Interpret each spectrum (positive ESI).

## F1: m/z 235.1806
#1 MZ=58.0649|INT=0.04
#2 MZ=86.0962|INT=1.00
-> Likely formula C14H22N2O ([M+H]+, ion C14H23N2O+). Confidence 0.99. Retention 5.3 min. Energy setting: 35.
Peaks: 58.0649: C3H8N+ (C11H15NO lost); 86.0962: C5H12N+ (C9H11NO lost)

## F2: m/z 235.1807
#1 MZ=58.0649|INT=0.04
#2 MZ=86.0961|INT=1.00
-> Likely formula C14H22N2O ([M+H]+, ion C14H23N2O+). Confidence 0.99. Retention 5.3 min. Energy setting: 35.
Peaks: 58.0649: C3H8N+ (C11H15NO lost); 86.0961: C5H12N+ (C9H11NO lost)

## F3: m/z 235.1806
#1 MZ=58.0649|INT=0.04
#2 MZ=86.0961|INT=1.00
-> Likely formula C14H22N2O ([M+H]+, ion C14H23N2O+). Confidence 0.99. Retention 5.4 min. Energy setting: 35.
Peaks: 58.0649: C3H8N+ (C11H15NO lost); 86.0961: C5H12N+ (C9H11NO lost)

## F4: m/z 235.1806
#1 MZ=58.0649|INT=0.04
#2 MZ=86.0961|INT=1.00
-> Likely formula C14H22N2O ([M+H]+, ion C14H23N2O+). Confidence 0.99. Retention 5.5 min. Energy setting: 35.
Peaks: 86.0961: C5H12N+ (C9H11NO lost)

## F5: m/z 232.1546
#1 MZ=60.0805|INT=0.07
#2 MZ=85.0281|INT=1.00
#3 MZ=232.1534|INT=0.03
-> Composition C11H22NO4+; not identified further. Class: Fatty Acyls. Confidence 1.00. Retention 5.5 min. Energy setting: 35.
Peaks: 60.0805: C3H10N+ (C8H12O4 lost); 85.0281: C4H5O2+ (C7H17NO2 lost); 232.1534: C11H22NO4+ precursor

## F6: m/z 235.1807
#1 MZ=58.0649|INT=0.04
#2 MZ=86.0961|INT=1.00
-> Likely formula C14H22N2O ([M+H]+, ion C14H23N2O+). Confidence 0.99. Retention 5.5 min. Energy setting: 35.
Peaks: 86.0961: C5H12N+ (C9H11NO lost)

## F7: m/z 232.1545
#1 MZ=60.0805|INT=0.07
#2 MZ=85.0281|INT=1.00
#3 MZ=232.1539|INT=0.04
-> Composition C11H22NO4+; not identified further. Class: Fatty Acyls. Confidence 1.00. Retention 5.5 min. Energy setting: 35.
Peaks: 60.0805: C3H10N+ (C8H12O4 lost); 85.0281: C4H5O2+ (C7H17NO2 lost); 232.1539: C11H22NO4+ precursor

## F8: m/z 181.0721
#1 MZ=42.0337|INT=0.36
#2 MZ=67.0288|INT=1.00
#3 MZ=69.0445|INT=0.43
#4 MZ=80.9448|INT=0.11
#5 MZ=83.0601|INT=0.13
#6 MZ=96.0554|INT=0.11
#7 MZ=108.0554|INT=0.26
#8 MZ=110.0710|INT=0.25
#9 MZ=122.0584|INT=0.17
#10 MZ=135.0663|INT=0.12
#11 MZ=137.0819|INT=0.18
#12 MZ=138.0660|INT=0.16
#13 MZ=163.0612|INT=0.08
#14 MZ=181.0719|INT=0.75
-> Theobromine, C7H8N4O2, [M+H]+, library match (level 2). SMILES Cn1cnc2c1c(=O)[nH]c(=O)n2C. Retention 5.6 min. Energy setting: 35.
Peaks: 42.0337: C2H4N+ (C5H5N3O2 lost); 67.0288: C3H3N2+ (C4H6N2O2 lost); 69.0445: C3H5N2+ (C4H4N2O2 lost); 83.0601: C4H7N2+ (C3H2N2O2 lost); 96.0554: C4H6N3+ (C3H3NO2 lost); 108.0554: C5H6N3+ (C2H3NO2 lost); 110.0710: C5H8N3+ (C2HNO2 lost); 122.0584: C5H6N4+•; 135.0663: C6H7N4+ (CH2O2 lost); 137.0819: C6H9N4+ (CO2 lost); 138.0660: C6H8N3O+ (HNCO lost); 163.0612: C7H7N4O+ (H2O lost); 181.0719: C7H9N4O2+ precursor

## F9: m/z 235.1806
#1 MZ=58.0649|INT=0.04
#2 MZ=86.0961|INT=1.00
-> Likely formula C14H22N2O ([M+H]+, ion C14H23N2O+). Confidence 0.99. Retention 5.6 min. Energy setting: 35.
Peaks: 58.0649: C3H8N+ (C11H15NO lost); 86.0961: C5H12N+ (C9H11NO lost)

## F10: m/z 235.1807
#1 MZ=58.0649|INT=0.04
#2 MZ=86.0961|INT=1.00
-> Likely formula C14H22N2O ([M+H]+, ion C14H23N2O+). Confidence 0.99. Retention 5.6 min. Energy setting: 35.
Peaks: 86.0961: C5H12N+ (C9H11NO lost)

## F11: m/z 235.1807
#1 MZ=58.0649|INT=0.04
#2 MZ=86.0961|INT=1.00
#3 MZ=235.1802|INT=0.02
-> Likely formula C14H22N2O ([M+H]+, ion C14H23N2O+). Confidence 0.99. Retention 5.7 min. Energy setting: 35.
Peaks: 58.0649: C3H8N+ (C11H15NO lost); 86.0961: C5H12N+ (C9H11NO lost); 235.1802: C14H23N2O+ precursor

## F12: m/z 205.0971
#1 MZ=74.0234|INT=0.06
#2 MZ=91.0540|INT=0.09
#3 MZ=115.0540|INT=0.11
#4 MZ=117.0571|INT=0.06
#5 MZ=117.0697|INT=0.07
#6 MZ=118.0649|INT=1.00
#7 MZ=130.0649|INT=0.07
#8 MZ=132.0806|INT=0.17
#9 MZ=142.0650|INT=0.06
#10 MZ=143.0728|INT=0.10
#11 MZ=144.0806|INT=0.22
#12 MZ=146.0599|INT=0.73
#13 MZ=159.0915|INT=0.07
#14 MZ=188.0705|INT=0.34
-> Composition C11H13N2O2+; not identified further. Confidence 1.00. Retention 5.7 min. Energy setting: 35.
Peaks: 74.0234: C2H4NO2+ (C9H9N lost); 91.0540: C7H7+ (C4H6N2O2 lost); 115.0540: C9H7+ (C2H6N2O2 lost); 117.0697: C9H9+ (C2H4N2O2 lost); 118.0649: C8H8N+ (C3H5NO2 lost); 130.0649: C9H8N+ (C2H5NO2 lost); 132.0806: C9H10N+ (C2H3NO2 lost); 142.0650: C10H8N+ (CH5NO2 lost); 143.0728: C10H9N+•; 144.0806: C10H10N+ (CH3NO2 lost); 146.0599: C9H8NO+ (C2H5NO lost); 159.0915: C10H11N2+ (CH2O2 lost); 188.0705: C11H10NO2+ (NH3 lost)

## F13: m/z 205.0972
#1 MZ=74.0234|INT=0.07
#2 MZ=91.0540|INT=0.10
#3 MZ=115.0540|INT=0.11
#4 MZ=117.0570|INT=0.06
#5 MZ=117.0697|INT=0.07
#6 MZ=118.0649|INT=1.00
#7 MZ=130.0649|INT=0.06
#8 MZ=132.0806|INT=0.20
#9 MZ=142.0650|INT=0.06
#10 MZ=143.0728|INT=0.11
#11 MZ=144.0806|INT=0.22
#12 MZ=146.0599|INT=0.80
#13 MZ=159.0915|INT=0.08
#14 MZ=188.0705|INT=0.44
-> [M+H]+ of Tryptophan (C11H12N2O2); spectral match. NC(Cc1c[nH]c2ccccc12)C(=O)O. Retention 5.8 min. Energy setting: 35.
Peaks: 74.0234: C2H4NO2+ (C9H9N lost); 91.0540: C7H7+ (C4H6N2O2 lost); 115.0540: C9H7+ (C2H6N2O2 lost); 117.0697: C9H9+ (C2H4N2O2 lost); 118.0649: C8H8N+ (C3H5NO2 lost); 130.0649: C9H8N+ indolylmethyl (quinolinium); 132.0806: C9H10N+ (C2H3NO2 lost); 142.0650: C10H8N+ (CH5NO2 lost); 143.0728: C10H9N+•; 144.0806: C10H10N+ (CH3NO2 lost); 146.0599: C9H8NO+ (C2H5NO lost); 159.0915: C10H11N2+ tryptophan immonium; 188.0705: C11H10NO2+ (NH3 lost)

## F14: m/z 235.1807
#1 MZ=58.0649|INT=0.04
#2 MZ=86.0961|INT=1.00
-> Likely formula C14H22N2O ([M+H]+, ion C14H23N2O+). Confidence 0.99. Retention 5.8 min. Energy setting: 35.
Peaks: 86.0961: C5H12N+ (C9H11NO lost)

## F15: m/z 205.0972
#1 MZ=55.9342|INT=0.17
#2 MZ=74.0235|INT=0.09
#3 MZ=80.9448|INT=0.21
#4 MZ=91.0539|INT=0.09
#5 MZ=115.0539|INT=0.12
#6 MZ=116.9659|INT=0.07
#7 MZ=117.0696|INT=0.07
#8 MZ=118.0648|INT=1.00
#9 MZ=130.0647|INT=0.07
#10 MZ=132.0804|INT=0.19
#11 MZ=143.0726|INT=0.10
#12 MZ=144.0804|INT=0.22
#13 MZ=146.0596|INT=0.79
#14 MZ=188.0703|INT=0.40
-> C11H12N2O2, [M+H]+: Tryptophan or an isomer (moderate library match). NC(Cc1c[nH]c2ccccc12)C(=O)O. Retention 5.9 min. Energy setting: 35.
Peaks: 74.0235: C2H4NO2+ (C9H9N lost); 91.0539: C7H7+ (C4H6N2O2 lost); 115.0539: C9H7+ (C2H6N2O2 lost); 117.0696: C9H9+ (C2H4N2O2 lost); 118.0648: C8H8N+ (C3H5NO2 lost); 130.0647: C9H8N+ (C2H5NO2 lost); 132.0804: C9H10N+ (C2H3NO2 lost); 144.0804: C10H10N+ (CH3NO2 lost); 146.0596: C9H8NO+ (C2H5NO lost); 188.0703: C11H10NO2+ (NH3 lost)

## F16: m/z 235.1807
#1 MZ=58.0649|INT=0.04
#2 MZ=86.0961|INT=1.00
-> Likely formula C14H22N2O ([M+H]+, ion C14H23N2O+). Confidence 0.99. Retention 5.9 min. Energy setting: 35.
Peaks: 86.0961: C5H12N+ (C9H11NO lost)

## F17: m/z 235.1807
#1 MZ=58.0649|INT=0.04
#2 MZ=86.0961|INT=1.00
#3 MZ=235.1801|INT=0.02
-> Likely formula C14H22N2O ([M+H]+, ion C14H23N2O+). Confidence 0.99. Retention 5.9 min. Energy setting: 35.
Peaks: 58.0649: C3H8N+ (C11H15NO lost); 86.0961: C5H12N+ (C9H11NO lost); 235.1801: C14H23N2O+ precursor

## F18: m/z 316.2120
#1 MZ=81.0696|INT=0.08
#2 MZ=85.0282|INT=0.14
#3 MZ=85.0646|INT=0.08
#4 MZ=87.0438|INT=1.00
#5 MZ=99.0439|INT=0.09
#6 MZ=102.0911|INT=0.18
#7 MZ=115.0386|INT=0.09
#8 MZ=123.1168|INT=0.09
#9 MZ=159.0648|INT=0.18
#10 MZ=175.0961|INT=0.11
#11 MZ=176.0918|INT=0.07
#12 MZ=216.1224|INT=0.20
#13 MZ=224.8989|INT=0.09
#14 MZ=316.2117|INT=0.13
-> Composition C16H30NO5+; not identified further. Confidence 0.93. Retention 6.0 min. Energy setting: 35.
Peaks: 81.0696: C6H9+; 85.0282: C4H5O2+; 85.0646: C5H9O+; 87.0438: C4H7O2+; 99.0439: C5H7O2+; 102.0911: C5H12NO+; 115.0386: C5H7O3+; 123.1168: C9H15+ (C7H15NO5 lost); 159.0648: C7H11O4+ (C9H19NO lost); 175.0961: C8H15O4+ (C8H15NO lost); 176.0918: C7H14NO4+ (C9H16O lost); 216.1224: C10H18NO4+ (C6H12O lost); 316.2117: C16H30NO5+ precursor

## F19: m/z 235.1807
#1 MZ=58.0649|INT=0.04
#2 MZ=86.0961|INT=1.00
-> Likely formula C14H22N2O ([M+H]+, ion C14H23N2O+). Confidence 0.99. Retention 6.0 min. Energy setting: 35.
Peaks: 86.0961: C5H12N+ (C9H11NO lost)

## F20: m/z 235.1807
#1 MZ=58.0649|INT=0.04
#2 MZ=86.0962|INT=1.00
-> Likely formula C14H22N2O ([M+H]+, ion C14H23N2O+). Confidence 0.99. Retention 6.0 min. Energy setting: 35.
Peaks: 86.0962: C5H12N+ (C9H11NO lost)

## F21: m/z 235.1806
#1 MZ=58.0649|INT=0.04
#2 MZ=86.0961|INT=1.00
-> Likely formula C14H22N2O ([M+H]+, ion C14H23N2O+). Confidence 0.99. Retention 6.1 min. Energy setting: 35.
Peaks: 86.0961: C5H12N+ (C9H11NO lost)

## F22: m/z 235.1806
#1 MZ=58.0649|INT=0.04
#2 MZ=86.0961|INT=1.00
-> Likely formula C14H22N2O ([M+H]+, ion C14H23N2O+). Confidence 0.99. Retention 6.2 min. Energy setting: 35.
Peaks: 58.0649: C3H8N+ (C11H15NO lost); 86.0961: C5H12N+ (C9H11NO lost)

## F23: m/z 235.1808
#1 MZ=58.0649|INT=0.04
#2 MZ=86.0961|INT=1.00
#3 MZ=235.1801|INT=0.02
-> Likely formula C14H22N2O ([M+H]+, ion C14H23N2O+). Confidence 0.99. Retention 6.2 min. Energy setting: 35.
Peaks: 86.0961: C5H12N+ (C9H11NO lost); 235.1801: C14H23N2O+ precursor

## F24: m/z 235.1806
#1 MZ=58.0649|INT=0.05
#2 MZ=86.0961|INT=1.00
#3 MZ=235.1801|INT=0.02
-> Likely formula C14H22N2O ([M+H]+, ion C14H23N2O+). Confidence 0.99. Retention 6.3 min. Energy setting: 35.
Peaks: 58.0649: C3H8N+ (C11H15NO lost); 86.0961: C5H12N+ (C9H11NO lost); 235.1801: C14H23N2O+ precursor

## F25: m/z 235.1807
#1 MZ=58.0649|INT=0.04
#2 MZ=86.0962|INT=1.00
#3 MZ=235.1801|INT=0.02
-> Likely formula C14H22N2O ([M+H]+, ion C14H23N2O+). Confidence 0.99. Retention 6.3 min. Energy setting: 35.
Peaks: 58.0649: C3H8N+ (C11H15NO lost); 86.0962: C5H12N+ (C9H11NO lost); 235.1801: C14H23N2O+ precursor

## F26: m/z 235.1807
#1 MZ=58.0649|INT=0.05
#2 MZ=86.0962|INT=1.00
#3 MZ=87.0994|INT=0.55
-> Likely formula C14H22N2O ([M+H]+, ion C14H23N2O+). Confidence 0.99. Retention 6.4 min. Energy setting: 35.
Peaks: 58.0649: C3H8N+ (C11H15NO lost); 86.0962: C5H12N+ (C9H11NO lost)

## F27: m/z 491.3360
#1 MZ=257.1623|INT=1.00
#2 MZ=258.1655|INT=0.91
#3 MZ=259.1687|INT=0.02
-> Likely formula C14H22N2O ([2M+Na]+, ion C28H44N4NaO2+). This ion alone may not settle the call. Confidence 0.92. Retention 6.4 min. Energy setting: 35.
Peaks: 257.1623: C14H22N2NaO+

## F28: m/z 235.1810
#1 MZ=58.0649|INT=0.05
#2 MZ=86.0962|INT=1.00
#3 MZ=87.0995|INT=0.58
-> Likely formula C14H22N2O ([M+H]+, ion C14H23N2O+). Confidence 0.99. Retention 6.4 min. Energy setting: 35.
Peaks: 58.0649: C3H8N+ (C11H15NO lost); 86.0962: C5H12N+ (C9H11NO lost)

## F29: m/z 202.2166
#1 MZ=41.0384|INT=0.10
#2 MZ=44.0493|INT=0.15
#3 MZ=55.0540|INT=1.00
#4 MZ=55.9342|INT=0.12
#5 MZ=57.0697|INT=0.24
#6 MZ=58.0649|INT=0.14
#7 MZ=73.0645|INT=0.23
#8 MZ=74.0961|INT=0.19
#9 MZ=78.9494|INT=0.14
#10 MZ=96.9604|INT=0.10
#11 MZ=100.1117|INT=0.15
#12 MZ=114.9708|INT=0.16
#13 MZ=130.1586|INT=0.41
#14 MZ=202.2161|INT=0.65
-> Composition C12H28NO+; not identified further. Confidence 0.98. Retention 6.5 min. Energy setting: 35.
Peaks: 41.0384: C3H5+ (C9H23NO lost); 44.0493: C2H6N+ (C10H22O lost); 55.0540: C4H7+ (C8H21NO lost); 57.0697: C4H9+ (C8H19NO lost); 58.0649: C3H8N+ (C9H20O lost); 73.0645: C4H9O+ (C8H19N lost); 74.0961: C4H12N+ (C8H16O lost); 100.1117: C6H14N+ (C6H14O lost); 130.1586: C8H20N+ (C4H8O lost); 202.2161: C12H28NO+ precursor

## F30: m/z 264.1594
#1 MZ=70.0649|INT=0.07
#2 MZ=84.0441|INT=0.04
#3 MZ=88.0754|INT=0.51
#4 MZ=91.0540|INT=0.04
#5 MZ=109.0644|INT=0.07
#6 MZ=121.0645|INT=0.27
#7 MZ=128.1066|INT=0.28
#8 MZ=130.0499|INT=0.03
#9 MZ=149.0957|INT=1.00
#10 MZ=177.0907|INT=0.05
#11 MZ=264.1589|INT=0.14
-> Composition C15H22NO3+; not identified further. Confidence 1.00. Retention 6.5 min. Energy setting: 35.
Peaks: 70.0649: C4H8N+ (C11H14O3 lost); 88.0754: C4H10NO+ (C11H12O2 lost); 109.0644: C7H9O+ (C8H13NO2 lost); 121.0645: C8H9O+ (C7H13NO2 lost); 128.1066: C7H14NO+ (C8H8O2 lost); 149.0957: C10H13O+ (C5H9NO2 lost); 177.0907: C11H13O2+ (C4H9NO lost); 264.1589: C15H22NO3+ precursor

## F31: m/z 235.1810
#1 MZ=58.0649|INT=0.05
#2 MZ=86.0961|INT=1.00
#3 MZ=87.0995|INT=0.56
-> Likely formula C14H22N2O ([M+H]+, ion C14H23N2O+). Class: Benzene and substituted derivatives. Confidence 0.99. Retention 6.5 min. Energy setting: 35.
Peaks: 58.0649: C3H8N+ (C11H15NO lost); 86.0961: C5H12N+ (C9H11NO lost)

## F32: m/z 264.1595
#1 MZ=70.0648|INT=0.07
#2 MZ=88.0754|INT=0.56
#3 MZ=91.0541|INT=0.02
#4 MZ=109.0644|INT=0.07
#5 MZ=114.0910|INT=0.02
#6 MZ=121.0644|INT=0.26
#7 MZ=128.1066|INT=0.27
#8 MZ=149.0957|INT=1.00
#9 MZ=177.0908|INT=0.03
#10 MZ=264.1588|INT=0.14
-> Composition C15H22NO3+; not identified further. Class: Organooxygen compounds. Confidence 1.00. Retention 6.5 min. Energy setting: 35.
Peaks: 70.0648: C4H8N+ (C11H14O3 lost); 88.0754: C4H10NO+ (C11H12O2 lost); 109.0644: C7H9O+ (C8H13NO2 lost); 121.0644: C8H9O+ (C7H13NO2 lost); 128.1066: C7H14NO+ (C8H8O2 lost); 149.0957: C10H13O+ (C5H9NO2 lost); 264.1588: C15H22NO3+ precursor

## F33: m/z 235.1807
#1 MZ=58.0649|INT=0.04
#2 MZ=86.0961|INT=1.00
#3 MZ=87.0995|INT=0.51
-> Likely formula C14H22N2O ([M+H]+, ion C14H23N2O+). Confidence 0.99. Retention 6.6 min. Energy setting: 35.
Peaks: 58.0649: C3H8N+ (C11H15NO lost); 86.0961: C5H12N+ (C9H11NO lost)

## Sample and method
Organism: Homo sapiens
Instrument: Thermo Orbitrap Fusion Lumos Tribrid
Study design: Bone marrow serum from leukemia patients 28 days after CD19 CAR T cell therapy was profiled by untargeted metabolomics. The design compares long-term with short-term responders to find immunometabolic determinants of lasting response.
Sample: treatment: CD19 CAR T cell therapy; time: day 28 after CAR T infusion; method: reversed-phase positive; clinical group: leukemia, long-term responder to CD19 CAR T therapy; material: bone marrow serum
Project: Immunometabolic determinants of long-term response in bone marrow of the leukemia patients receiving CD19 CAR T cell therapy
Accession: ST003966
